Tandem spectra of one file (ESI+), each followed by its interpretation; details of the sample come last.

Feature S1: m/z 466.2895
62.0601	5 (C2H8NO+)
216.0633	6
294.2729	6
325.2754	100 (C20H37O3+)
326.2759	25
327.2737	7
328.3076	6
448.2815	13 (C22H43NO6P+ loss of H2O)
449.2871	9
466.2892	60 (precursor)
Call: Level 3: LPE 17:1 | C22H44NO7P | [M+H]+. The chain is known only by its carbons and double bonds. Retention 133 s.

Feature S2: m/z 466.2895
55.0527	57 (C4H7+)
57.0339	50 (C3H5O+)
57.0700	83 (C4H9+)
69.0694	62 (C5H9+)
71.0865	86 (C5H11+)
81.0676	60
83.0866	100 (C6H11+)
85.1004	45 (C6H13+)
93.0686	46 (C7H9+)
97.0980	57
Call: Level 3: LPE 17:1 | C22H44NO7P | [M+H]+. Retention 133 s.

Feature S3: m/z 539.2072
89.0547	7
144.0639	4
195.0610	1 (C8H12NaO4+)
281.0994	12
365.1726	7
367.1340	16
379.6501	1
453.1731	13
537.2251	1
539.2077	100 (precursor)
Call: The ion is C24H36NaO12+. Retention 135 s.

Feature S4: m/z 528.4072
57.0695	62 (C4H9+)
71.0849	26 (C5H11+)
83.0839	10 (C6H11+)
85.1011	78 (C6H13+)
86.1079	23
89.0602	100 (C4H9O2+)
120.9631	19
123.1176	12 (C9H15+)
133.0864	20 (C6H13O3+)
179.0848	11 (C14H11+)
Call: C26H58NO9+; most likely C26H54O9 as [M+NH4]+. No structure assigned. Retention 142 s.
Ranked candidates for C26H54O9 [M+NH4]+: CCCCCCCCCCOCCOCCOCCOCCOCCOCCOCCOCCO 0.51; none of these 0.49

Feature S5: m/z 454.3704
57.0686	10 (C4H9+)
85.0994	10 (C6H13+)
89.0617	7
133.0840	16 (C6H13O3+)
243.2312	6 (C15H31O2+)
283.1746	9 (C12H27O7+)
437.3469	100 (C23H49O7+ loss of NH3)
438.3525	34
439.3506	6
454.3692	70 (precursor)
Call: C23H52NO7+; most likely C23H48O7 as [M+NH4]+. No structure assigned. Retention 150 s.
Ranked candidates for C23H48O7 [M+NH4]+: CCCCCCCCCCCOCCOCCOCCOCCOCCOCCO 0.50; none of these 0.50

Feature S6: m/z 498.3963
57.0702	26 (C4H9+)
71.0850	20 (C5H11+)
89.0568	51
239.1605	13
327.2012	19 (C14H31O8+)
481.3720	71 (C25H53O8+ loss of NH3)
482.3711	36 (C24H52NO8+ loss of CH4)
483.3828	10
483.4043	18
498.4001	100 (precursor)
Call: The ion is C25H56NO8+. Retention 150 s.

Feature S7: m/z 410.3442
69.0332	15 (C4H5O+)
89.0599	19
133.0862	20
178.1152	5
239.1448	32
240.1508	4
243.2309	5
287.2617	4
393.3216	100 (C21H45O6+ loss of NH3)
394.3271	25
Call: C21H48NO6+; most likely C21H44O6 as [M+NH4]+. No structure assigned. Likely class: Organooxygen compounds. Retention 152 s.
Ranked candidates for C21H44O6 [M+NH4]+: 2-[2-[2-[2-(2-undecoxyethoxy)ethoxy]ethoxy]ethoxy]ethanol, CCCCCCCCCCCOCCOCCOCCOCCOCCO 0.45; CC(C)CCCCCCCCOCCOCCOCCOCCOCCO 0.09; CCC(C)CCCCCCCOCCOCCOCCOCCOCCO 0.07; CCCCCCCC(C)CCOCCOCCOCCOCCOCCO 0.04; none of these 0.35

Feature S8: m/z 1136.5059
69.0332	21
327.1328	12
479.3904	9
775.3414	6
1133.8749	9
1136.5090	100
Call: Not annotated. Retention 161 s.

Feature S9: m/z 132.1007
59.0725	3
60.0828	27
62.9291	5
73.0289	38 (C3H5O2+ loss of C3H9N)
75.0339	4
89.0588	9 (C4H9O2+ loss of C2H5N)
132.1017	100 (precursor)
Call: The ion is C6H14NO2+. Retention 216 s.

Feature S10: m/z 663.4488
439.1972	11
440.2067	3
495.2663	23 (C30H40O4P+)
496.2686	10
551.3288	57 (C34H48O4P+)
552.3327	22
607.3922	100 (C38H56O4P+ loss of C4H8)
608.3968	41
609.3929	7
663.4532	79 (precursor)
Call: [M+H]+, C42H63O4P, c1cc(C(C)(C)C)cc(C(C)(C)C)c1OP(=O)(Oc1ccc(C(C)(C)C)cc1C(C)(C)C)Oc1ccc(C(C)(C)C)cc1C(C)(C)C, Tris(2,4-di-tert-butylphenyl)phosphate [level 2]. Retention 226 s.

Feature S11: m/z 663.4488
439.2004	8 (C26H32O4P+)
495.2669	23 (C30H40O4P+)
496.2670	9
551.3313	40 (C34H48O4P+)
552.3309	17
607.3922	100 (C38H56O4P+ loss of C4H8)
608.3925	44
609.3969	9
663.4567	89 (precursor)
Call: C42H63O4P, seen as [M+H]+. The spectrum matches Tris(2,4-di-tert-butylphenyl)phosphate, CC(C)(C)c1ccc(OP(=O)(Oc2ccc(C(C)(C)C)cc2C(C)(C)C)Oc2ccc(C(C)(C)C)cc2C(C)(C)C)c(C(C)(C)C)c1 (MSI level 2). Retention 228 s.

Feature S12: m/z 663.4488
57.0705	14
383.1381	19 (C22H24O4P+)
384.1441	3
439.2035	49 (C26H32O4P+)
440.2061	16
495.2668	100 (C30H40O4P+)
496.2711	46
497.2677	9
551.3311	15 (C34H48O4P+)
552.3306	9
Call: [M+H]+ of C42H63O4P. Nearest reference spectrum Tris(2,4-di-tert-butylphenyl)phosphate, CC(C)(C)c1ccc(OP(=O)(Oc2ccc(C(C)(C)C)cc2C(C)(C)C)Oc2ccc(C(C)(C)C)cc2C(C)(C)C)c(C(C)(C)C)c1; the fit is partial, so an isomer is as likely. Retention 228 s.

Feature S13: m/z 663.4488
77.0378	1
495.2709	3
496.2708	1
551.3309	6 (C34H48O4P+)
552.3318	1
606.4420	1
607.3912	12 (C38H56O4P+ loss of C4H8)
608.3917	5
609.3842	1
663.4548	100 (precursor)
Call: C42H63O4P, [M+H]+: Tris(2,4-di-tert-butylphenyl)phosphate or an isomer (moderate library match). CC(C)(C)c1ccc(OP(=O)(Oc2ccc(C(C)(C)C)cc2C(C)(C)C)Oc2ccc(C(C)(C)C)cc2C(C)(C)C)c(C(C)(C)C)c1. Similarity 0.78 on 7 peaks. Retention 229 s.

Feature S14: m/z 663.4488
383.1495	4
439.2065	10
495.2620	21
496.2667	8
551.3267	46 (C34H48O4P+)
552.3273	21
607.3894	100 (C38H56O4P+ loss of C4H8)
608.3959	34
609.3892	7
663.4553	85 (precursor)
Call: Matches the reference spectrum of Tris(2,4-di-tert-butylphenyl)phosphate. Formula C42H63O4P, ion [M+H]+, structure CC(C)(C)c1ccc(OP(=O)(Oc2ccc(C(C)(C)C)cc2C(C)(C)C)Oc2ccc(C(C)(C)C)cc2C(C)(C)C)c(C(C)(C)C)c1. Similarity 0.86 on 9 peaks. Retention 232 s.

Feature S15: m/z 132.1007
57.9334	4
58.0659	86 (C3H8N+ loss of C3H6O2)
59.0722	44
60.0800	38 (C3H10N+ loss of C3H4O2)
61.9286	5
66.0309	5
67.9332	7
73.0278	16 (C3H5O2+ loss of C3H9N)
79.0549	8 (C6H7+ loss of 2 H2O + NH3)
132.1015	100 (precursor)
Call: The ion is C6H14NO2+. Retention 244 s.
Ranked candidates for C6H13NO2 [M+H]+: Beta-alanine betaine, C[N+](C)(C)CCC(=O)[O-] 0.51; none of these 0.49

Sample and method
Organism: Antarctic bacteria
MS platform: Agilent QTOF
Run details: treatment: untreated control; medium: YEME
Title: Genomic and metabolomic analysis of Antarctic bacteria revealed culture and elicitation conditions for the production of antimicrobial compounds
